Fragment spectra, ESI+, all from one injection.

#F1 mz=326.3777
DOMINANT (over 40%): 326.3781 [C22H48N+ precursor] | INTERMEDIATE (10 to 40%): 186.2207 [C12H28N+] | MINOR (up to 10%): 85.1016; 184.2054 [C12H26N+]; 187.2248
Interpretation: [M]+ of C22H48N: Didecyl-dimethylammonium, CCCCCCCCCC[N+](C)(C)CCCCCCCCCC, or an isomer much like it. Likely class: Organonitrogen compounds. Confidence 0.96. Elutes at 8.0 min.
Structure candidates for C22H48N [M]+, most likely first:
  Didecyl-dimethylammonium, CCCCCCCCCC[N+](C)(C)CCCCCCCCCC, p=0.96
  other, p=0.04

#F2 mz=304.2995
DOMINANT (over 40%): 91.0537 [C7H7+]; 212.2374 [C14H30N+ (loss of C7H8)]; 304.2990 [C21H38N+ precursor] | MINOR (up to 10%): 92.0563; 213.2401; 302.2148
Interpretation: [M]+ of C21H38N: Benzododecinium, CCCCCCCCCCCC[N+](C)(C)Cc1ccccc1, or an isomer much like it. Likely class: Benzene and substituted derivatives. Confidence 0.96. Elutes at 6.9 min.
Structure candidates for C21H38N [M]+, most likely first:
  Benzododecinium, CCCCCCCCCCCC[N+](C)(C)Cc1ccccc1, p=0.96
  other, p=0.04

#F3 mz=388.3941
DOMINANT (over 40%): 91.0541 [C7H7+]; 296.3314 [C20H42N+ (loss of C7H8)]; 388.3933 [C27H50N+ precursor] | INTERMEDIATE (10 to 40%): 297.3332 | MINOR (up to 10%): 92.0571; 298.3348
Interpretation: [M]+ of C27H50N: N-Benzyldimethylstearyl ammonium, CCCCCCCCCCCCCCCCCC[N+](C)(C)Cc1ccccc1, or an isomer much like it. Likely class: Benzene and substituted derivatives. Confidence 0.96. Elutes at 9.1 min.
Structure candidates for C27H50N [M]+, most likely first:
  N-Benzyldimethylstearyl ammonium, CCCCCCCCCCCCCCCCCC[N+](C)(C)Cc1ccccc1, p=0.96
  other, p=0.04

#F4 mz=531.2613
DOMINANT (over 40%): 531.2608 [C33H34F3N2O+ precursor] | MINOR (up to 10%): 267.1622 [C18H21NO+•]; 303.1800 [C16H24F3NO+•]; 319.1073 [C24H15O+]; 341.2180; 361.2302; 375.1740 [C28H23O+]; 431.2347 [C32H31O+]; 529.2623; 529.3411
Interpretation: Ion C33H34F3N2O+; neutral C33H33F3N2O, RDBE 17; structure open. Elutes at 8.3 min.

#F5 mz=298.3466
DOMINANT (over 40%): 298.3466 [C20H44N+ precursor] | INTERMEDIATE (10 to 40%): 158.1900 [C10H24N+]; 186.2204 [C12H28N+] | MINOR (up to 10%): 81.0683; 83.0869; 156.1733 [C10H22N+]; 159.1949; 187.2254
Interpretation: The ion is C20H44N+. Likely class: Organonitrogen compounds. Confidence 1.00. Elutes at 7.4 min.

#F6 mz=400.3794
DOMINANT (over 40%): 311.2941 [C20H39O2+ (loss of C4H11NO)] | INTERMEDIATE (10 to 40%): 312.2963; 343.2213 | MINOR (up to 10%): 90.9761; 101.0600; 344.2236; 400.3816
Interpretation: The ion is C24H50NO3+. Confidence 0.99. Elutes at 8.4 min.
Structure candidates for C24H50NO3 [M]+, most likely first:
  2-hydroxyethyl-dimethyl-(2-octadecanoyloxyethyl)azanium, CCCCCCCCCCCCCCCCCC(=O)OCC[N+](C)(C)CCO, p=0.46
  other, p=0.54

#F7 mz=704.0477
DOMINANT (over 40%): 644.0143 | INTERMEDIATE (10 to 40%): 645.0166 | MINOR (up to 10%): 582.0237; 602.0261; 646.0238 [C15H18F2N3O23+ (loss of C3H3F)]
Interpretation: C18H21F3N3O23+ fits the precursor and fragments; [M+H]+ of C18H20F3N3O23. Structure not assigned. Elutes at 14.0 min.

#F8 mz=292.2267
DOMINANT (over 40%): 274.2155 [C18H28NO+ (loss of H2O)]; 292.2262 [C18H30NO2+ precursor] | INTERMEDIATE (10 to 40%): 106.0640 [C7H8N+]; 177.1485; 275.2187 | MINOR (up to 10%): 176.1396; 190.1590 [C13H20N+]
Interpretation: C18H30NO2+; most likely C18H29NO2 as [M+H]+. No structure assigned. Confidence 0.97. Elutes at 5.0 min.

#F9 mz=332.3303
DOMINANT (over 40%): 91.0535 [C7H7+]; 240.2675 [C16H34N+ (loss of C7H8)]; 332.3300 [C23H42N+ precursor] | INTERMEDIATE (10 to 40%): 241.2713 | MINOR (up to 10%): 92.0573; 105.0686; 119.0824; 123.1156
Interpretation: [M]+ of C23H42N: Benzyl-dimethyl-tetradecylammonium, CCCCCCCCCCCCCC[N+](C)(C)Cc1ccccc1, or an isomer much like it. Likely class: Benzene and substituted derivatives. Confidence 0.97. Elutes at 7.7 min.
Structure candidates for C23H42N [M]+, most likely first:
  Benzyl-dimethyl-tetradecylammonium, CCCCCCCCCCCCCC[N+](C)(C)Cc1ccccc1, p=0.97
  other, p=0.03

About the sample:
Sample origin: Homo sapiens
Instrument: maXis
Preparation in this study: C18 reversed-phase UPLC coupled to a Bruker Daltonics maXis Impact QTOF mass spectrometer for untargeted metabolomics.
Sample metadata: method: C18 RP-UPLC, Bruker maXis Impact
Study: ONR Fecal match - ONR Plasma match
